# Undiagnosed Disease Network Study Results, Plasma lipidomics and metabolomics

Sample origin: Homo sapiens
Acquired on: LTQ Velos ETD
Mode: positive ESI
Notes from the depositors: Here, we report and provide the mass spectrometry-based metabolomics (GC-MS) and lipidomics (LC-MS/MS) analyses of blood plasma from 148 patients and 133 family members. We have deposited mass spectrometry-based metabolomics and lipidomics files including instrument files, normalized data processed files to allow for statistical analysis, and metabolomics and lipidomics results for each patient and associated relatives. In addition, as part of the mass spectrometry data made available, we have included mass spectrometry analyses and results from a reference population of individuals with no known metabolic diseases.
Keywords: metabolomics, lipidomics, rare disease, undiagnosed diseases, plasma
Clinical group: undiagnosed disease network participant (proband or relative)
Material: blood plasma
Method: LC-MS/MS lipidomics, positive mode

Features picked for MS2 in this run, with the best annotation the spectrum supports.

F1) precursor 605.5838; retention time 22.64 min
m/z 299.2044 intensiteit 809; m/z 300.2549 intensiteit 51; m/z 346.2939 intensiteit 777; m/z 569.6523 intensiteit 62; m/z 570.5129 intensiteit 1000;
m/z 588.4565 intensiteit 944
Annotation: Unassigned.

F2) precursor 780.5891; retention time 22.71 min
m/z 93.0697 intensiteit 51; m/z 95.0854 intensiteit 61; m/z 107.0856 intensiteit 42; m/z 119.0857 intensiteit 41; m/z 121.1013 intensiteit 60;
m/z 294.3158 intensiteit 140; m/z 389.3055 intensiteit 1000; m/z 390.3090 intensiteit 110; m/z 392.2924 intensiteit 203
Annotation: Ion formula C45H83NO7P+; adduct and structure open.
Annotated peaks: 93.0697 C7H9+; 95.0854 C7H11+; 107.0856 C8H11+; 119.0857 C9H11+; 121.1013 C9H13+; 294.3158 C20H40N+; 389.3055 C25H41O3+; 392.2924 C20H43NO4P+

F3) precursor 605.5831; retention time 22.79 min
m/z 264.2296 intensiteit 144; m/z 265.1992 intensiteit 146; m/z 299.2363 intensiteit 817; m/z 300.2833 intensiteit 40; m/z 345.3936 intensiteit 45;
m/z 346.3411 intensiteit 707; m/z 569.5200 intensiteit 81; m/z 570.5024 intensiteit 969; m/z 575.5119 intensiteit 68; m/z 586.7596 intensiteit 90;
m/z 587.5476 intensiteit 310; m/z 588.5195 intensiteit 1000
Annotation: No annotation.

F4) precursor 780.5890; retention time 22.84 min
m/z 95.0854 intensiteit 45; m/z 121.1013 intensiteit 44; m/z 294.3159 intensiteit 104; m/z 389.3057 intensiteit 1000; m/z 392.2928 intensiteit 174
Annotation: Ion formula C45H83NO7P+; adduct and structure open.
Annotated peaks: 95.0854 C7H11+; 121.1013 C9H13+; 294.3159 C20H40N+; 389.3057 C25H41O3+; 392.2928 C20H43NO4P+

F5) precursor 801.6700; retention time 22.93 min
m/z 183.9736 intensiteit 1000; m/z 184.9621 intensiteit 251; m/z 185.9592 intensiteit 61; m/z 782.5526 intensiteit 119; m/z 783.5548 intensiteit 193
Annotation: Unassigned.

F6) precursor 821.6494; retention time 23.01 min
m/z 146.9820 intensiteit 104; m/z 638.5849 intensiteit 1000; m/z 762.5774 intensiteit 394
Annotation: C46H91N2NaO6P+; most likely C46H91N2O6P as [M+Na]+. No structure assigned. Class: Sphingolipids.
Annotated peaks: 146.9820 C2H5NaO4P+; 638.5849 C41H77NNaO2+; 762.5774 C43H82NNaO6P+ (loss of C3H9N)

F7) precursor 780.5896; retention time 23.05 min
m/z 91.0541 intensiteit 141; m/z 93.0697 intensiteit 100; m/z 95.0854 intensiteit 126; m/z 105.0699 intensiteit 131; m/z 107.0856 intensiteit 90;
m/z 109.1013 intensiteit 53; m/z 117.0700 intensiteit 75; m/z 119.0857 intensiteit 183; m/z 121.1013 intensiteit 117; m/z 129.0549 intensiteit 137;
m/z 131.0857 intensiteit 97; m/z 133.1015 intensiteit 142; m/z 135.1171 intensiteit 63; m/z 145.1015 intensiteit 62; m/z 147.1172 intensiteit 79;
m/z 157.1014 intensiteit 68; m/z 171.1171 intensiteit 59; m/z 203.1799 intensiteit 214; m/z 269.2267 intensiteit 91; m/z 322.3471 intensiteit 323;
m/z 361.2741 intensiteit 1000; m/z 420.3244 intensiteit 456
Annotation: Ion formula C45H83NO7P+; adduct and structure open. Class: Glycerophospholipids.
Annotated peaks: 91.0541 C7H7+; 93.0697 C7H9+; 95.0854 C7H11+; 105.0699 C8H9+; 107.0856 C8H11+; 109.1013 C8H13+; 117.0700 C9H9+; 119.0857 C9H11+; 121.1013 C9H13+; 129.0549 C6H9O3+; 131.0857 C10H11+; 133.1015 C10H13+; 135.1171 C10H15+; 145.1015 C11H13+; 147.1172 C11H15+; 157.1014 C12H13+; 171.1171 C13H15+; 203.1799 C15H23+; 269.2267 C20H29+; 322.3471 C22H44N+; 361.2741 C23H37O3+; 420.3244 C22H47NO4P+

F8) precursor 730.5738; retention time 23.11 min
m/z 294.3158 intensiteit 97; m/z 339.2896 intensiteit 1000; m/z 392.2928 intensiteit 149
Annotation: Ion formula C41H81NO7P+; adduct and structure open. Class: Glycerophospholipids.
Annotated peaks: 294.3158 C20H40N+; 339.2896 C21H39O3+; 392.2928 C20H43NO4P+

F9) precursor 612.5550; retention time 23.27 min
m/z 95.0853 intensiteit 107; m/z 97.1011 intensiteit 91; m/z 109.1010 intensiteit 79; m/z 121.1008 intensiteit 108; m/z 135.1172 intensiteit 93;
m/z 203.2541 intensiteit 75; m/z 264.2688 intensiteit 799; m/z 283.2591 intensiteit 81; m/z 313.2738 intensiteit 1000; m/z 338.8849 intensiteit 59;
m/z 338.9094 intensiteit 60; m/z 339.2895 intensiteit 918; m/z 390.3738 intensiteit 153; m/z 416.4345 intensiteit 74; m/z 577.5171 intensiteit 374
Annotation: Ion formula C37H74NO5+; adduct and structure open.
Annotated peaks: 95.0853 C7H11+; 97.1011 C7H13+; 109.1010 C8H13+; 121.1008 C9H13+; 135.1172 C10H15+; 264.2688 C18H34N+; 313.2738 C19H37O3+; 339.2895 C21H39O3+

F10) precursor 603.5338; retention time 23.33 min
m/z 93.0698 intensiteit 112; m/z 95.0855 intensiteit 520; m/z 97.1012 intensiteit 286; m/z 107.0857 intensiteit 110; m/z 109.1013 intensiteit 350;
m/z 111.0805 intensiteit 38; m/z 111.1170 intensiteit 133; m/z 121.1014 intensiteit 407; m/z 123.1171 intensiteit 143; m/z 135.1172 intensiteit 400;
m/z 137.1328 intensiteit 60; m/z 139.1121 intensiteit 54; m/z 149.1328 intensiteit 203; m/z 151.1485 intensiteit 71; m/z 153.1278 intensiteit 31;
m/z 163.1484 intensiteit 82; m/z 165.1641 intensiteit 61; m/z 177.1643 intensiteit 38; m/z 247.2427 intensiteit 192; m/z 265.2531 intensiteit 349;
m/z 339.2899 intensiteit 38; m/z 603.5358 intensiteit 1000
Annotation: C39H71O4+; most likely C39H72O5 as [M+H-H2O]+. No structure assigned.
Annotated peaks: 93.0698 C7H9+; 95.0855 C7H11+; 97.1012 C7H13+; 107.0857 C8H11+; 109.1013 C8H13+; 111.0805 C7H11O+; 111.1170 C8H15+; 121.1014 C9H13+; 123.1171 C9H15+; 135.1172 C10H15+; 137.1328 C10H17+; 139.1121 C9H15O+; 149.1328 C11H17+; 151.1485 C11H19+; 153.1278 C10H17O+; 163.1484 C12H19+; 165.1641 C12H21+; 177.1643 C13H21+; 247.2427 C18H31+; 265.2531 C18H33O+; 339.2899 C21H39O3+; 603.5358 precursor

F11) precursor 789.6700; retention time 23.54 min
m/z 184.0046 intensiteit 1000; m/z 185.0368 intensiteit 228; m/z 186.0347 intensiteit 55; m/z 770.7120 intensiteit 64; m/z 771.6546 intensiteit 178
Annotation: Unassigned.

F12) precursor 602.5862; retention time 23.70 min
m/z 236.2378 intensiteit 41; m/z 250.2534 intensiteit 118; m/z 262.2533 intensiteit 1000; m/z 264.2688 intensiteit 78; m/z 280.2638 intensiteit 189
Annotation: Ion formula C40H76NO2+; adduct and structure open.
Annotated peaks: 236.2378 C16H30N+; 250.2534 C17H32N+; 262.2533 C18H32N+; 264.2688 C18H34N+; 280.2638 C18H34NO+

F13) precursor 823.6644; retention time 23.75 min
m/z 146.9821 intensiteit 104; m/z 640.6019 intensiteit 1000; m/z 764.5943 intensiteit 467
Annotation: C46H93N2NaO6P+; most likely C46H93N2O6P as [M+Na]+. No structure assigned.
Annotated peaks: 146.9821 C2H5NaO4P+; 764.5943 C43H84NNaO6P+ (loss of C3H9N)

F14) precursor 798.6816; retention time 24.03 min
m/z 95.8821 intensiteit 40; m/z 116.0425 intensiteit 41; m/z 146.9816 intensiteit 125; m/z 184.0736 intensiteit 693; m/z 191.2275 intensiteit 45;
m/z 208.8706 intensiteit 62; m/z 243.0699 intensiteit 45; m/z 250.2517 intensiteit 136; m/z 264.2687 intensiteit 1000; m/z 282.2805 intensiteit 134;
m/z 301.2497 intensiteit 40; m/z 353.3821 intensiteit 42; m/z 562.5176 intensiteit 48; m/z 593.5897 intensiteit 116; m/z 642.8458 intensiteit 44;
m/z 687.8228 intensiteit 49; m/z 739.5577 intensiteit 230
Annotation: Lipid: HexCer 18:1;O2/23:0 (C47H91NO8, [M+H]+).
Annotated peaks: 264.2687 C18H34N+

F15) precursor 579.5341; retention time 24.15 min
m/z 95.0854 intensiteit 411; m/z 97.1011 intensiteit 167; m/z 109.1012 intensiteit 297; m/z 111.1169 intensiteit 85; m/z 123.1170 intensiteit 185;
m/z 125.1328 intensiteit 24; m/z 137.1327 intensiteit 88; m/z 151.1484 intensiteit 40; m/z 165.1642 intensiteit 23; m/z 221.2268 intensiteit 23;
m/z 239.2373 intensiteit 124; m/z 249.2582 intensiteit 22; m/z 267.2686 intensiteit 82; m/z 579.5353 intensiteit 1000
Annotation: Ion formula C37H71O4+; adduct and structure open.
Annotated peaks: 95.0854 C7H11+; 97.1011 C7H13+; 109.1012 C8H13+; 111.1169 C8H15+; 123.1170 C9H15+; 125.1328 C9H17+; 137.1327 C10H17+; 151.1484 C11H19+; 165.1642 C12H21+; 221.2268 C16H29+; 239.2373 C16H31O+; 249.2582 C18H33+; 267.2686 C18H35O+; 579.5353 precursor

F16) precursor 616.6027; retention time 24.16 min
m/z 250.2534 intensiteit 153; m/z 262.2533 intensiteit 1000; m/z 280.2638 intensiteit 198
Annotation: Ion formula C41H78NO2+; adduct and structure open.
Annotated peaks: 250.2534 C17H32N+; 262.2533 C18H32N+; 280.2638 C18H34NO+

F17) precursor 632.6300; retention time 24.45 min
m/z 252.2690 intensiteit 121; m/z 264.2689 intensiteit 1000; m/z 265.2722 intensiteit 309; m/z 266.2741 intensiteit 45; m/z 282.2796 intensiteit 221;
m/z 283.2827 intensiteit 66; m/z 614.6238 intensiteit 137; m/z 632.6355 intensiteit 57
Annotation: C42H82NO2+; most likely C42H83NO3 as [M+H-H2O]+. No structure assigned.
Annotated peaks: 252.2690 C17H34N+; 264.2689 C18H34N+; 282.2796 C18H36NO+; 614.6238 C42H80NO+ (loss of H2O); 632.6355 precursor

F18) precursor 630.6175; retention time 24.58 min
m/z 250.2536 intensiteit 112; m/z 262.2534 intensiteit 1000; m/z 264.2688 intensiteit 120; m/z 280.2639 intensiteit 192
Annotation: Ion formula C42H80NO2+; adduct and structure open.
Annotated peaks: 250.2536 C17H32N+; 262.2534 C18H32N+; 264.2688 C18H34N+; 280.2639 C18H34NO+

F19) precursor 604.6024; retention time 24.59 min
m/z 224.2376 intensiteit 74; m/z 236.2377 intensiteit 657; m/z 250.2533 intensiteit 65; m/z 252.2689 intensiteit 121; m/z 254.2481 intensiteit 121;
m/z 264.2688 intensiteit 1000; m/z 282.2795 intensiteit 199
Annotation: Cer 40:1;O2, C40H79NO3, [M+H-H2O]+; ceramide by its class-specific fragments.
Annotated peaks: 224.2376 C15H30N+; 236.2377 C16H30N+; 250.2533 C17H32N+; 252.2689 C17H34N+; 254.2481 C16H32NO+; 264.2688 C18H34N+; 282.2795 C18H36NO+

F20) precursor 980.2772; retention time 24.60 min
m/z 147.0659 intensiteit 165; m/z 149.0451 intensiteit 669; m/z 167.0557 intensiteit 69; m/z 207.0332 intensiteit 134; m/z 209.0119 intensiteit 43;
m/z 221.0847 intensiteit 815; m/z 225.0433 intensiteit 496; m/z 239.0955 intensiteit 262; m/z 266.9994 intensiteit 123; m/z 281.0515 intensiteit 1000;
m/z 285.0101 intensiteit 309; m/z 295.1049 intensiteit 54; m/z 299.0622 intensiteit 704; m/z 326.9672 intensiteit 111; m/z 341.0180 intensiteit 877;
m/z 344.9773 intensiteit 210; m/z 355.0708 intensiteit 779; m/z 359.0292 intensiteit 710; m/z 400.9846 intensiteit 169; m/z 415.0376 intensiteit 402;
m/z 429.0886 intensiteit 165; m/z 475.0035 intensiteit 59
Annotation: Unknown.

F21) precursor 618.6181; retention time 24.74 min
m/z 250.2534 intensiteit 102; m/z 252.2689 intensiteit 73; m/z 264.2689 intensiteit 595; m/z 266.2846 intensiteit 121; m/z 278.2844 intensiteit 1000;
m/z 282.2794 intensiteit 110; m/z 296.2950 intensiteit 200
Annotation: [M+H-H2O]+ of Cer 41:1;O2, C41H81NO3 (rule-based lipid annotation). Only the total of carbons and double bonds is known.
Annotated peaks: 250.2534 C17H32N+; 252.2689 C17H34N+; 264.2689 C18H34N+; 266.2846 C18H36N+; 278.2844 C19H36N+; 282.2794 C18H36NO+; 296.2950 C19H38NO+

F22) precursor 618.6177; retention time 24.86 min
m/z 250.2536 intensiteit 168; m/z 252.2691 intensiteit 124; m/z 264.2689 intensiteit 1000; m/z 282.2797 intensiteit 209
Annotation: Head-group and chain ions give ceramide: Cer 18:1;O2/23:0, C41H81NO3, [M+H-H2O]+.
Annotated peaks: 250.2536 C17H32N+; 252.2691 C17H34N+; 264.2689 C18H34N+; 282.2797 C18H36NO+

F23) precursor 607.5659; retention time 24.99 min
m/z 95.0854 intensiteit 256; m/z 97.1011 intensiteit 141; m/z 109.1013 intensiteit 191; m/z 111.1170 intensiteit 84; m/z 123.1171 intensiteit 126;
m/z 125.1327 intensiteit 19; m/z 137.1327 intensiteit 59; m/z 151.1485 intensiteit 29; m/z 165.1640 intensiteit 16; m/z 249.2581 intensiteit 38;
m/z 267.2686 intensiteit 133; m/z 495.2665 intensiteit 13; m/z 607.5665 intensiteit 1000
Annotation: Ion formula C39H75O4+; adduct and structure open.
Annotated peaks: 95.0854 C7H11+; 97.1011 C7H13+; 109.1013 C8H13+; 111.1170 C8H15+; 123.1171 C9H15+; 125.1327 C9H17+; 137.1327 C10H17+; 151.1485 C11H19+; 165.1640 C12H21+; 249.2581 C18H33+; 267.2686 C18H35O+; 607.5665 precursor

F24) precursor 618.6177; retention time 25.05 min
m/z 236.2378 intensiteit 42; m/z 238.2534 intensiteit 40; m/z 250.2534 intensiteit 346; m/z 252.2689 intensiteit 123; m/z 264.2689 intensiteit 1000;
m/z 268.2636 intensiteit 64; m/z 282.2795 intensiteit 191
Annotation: ceramide; Cer 41:1;O2; C41H81NO3; [M+H-H2O]+.
Annotated peaks: 236.2378 C16H30N+; 238.2534 C16H32N+; 250.2534 C17H32N+; 252.2689 C17H34N+; 264.2689 C18H34N+; 268.2636 C17H34NO+; 282.2795 C18H36NO+

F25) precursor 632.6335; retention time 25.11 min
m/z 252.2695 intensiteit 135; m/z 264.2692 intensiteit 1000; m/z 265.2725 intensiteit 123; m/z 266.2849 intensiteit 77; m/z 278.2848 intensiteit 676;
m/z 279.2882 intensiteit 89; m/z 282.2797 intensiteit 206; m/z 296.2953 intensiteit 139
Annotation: Ion formula C42H82NO2+; adduct and structure open. Class: Sphingolipids.
Annotated peaks: 252.2695 C17H34N+; 264.2692 C18H34N+; 266.2849 C18H36N+; 278.2848 C19H36N+; 282.2797 C18H36NO+; 296.2953 C19H38NO+
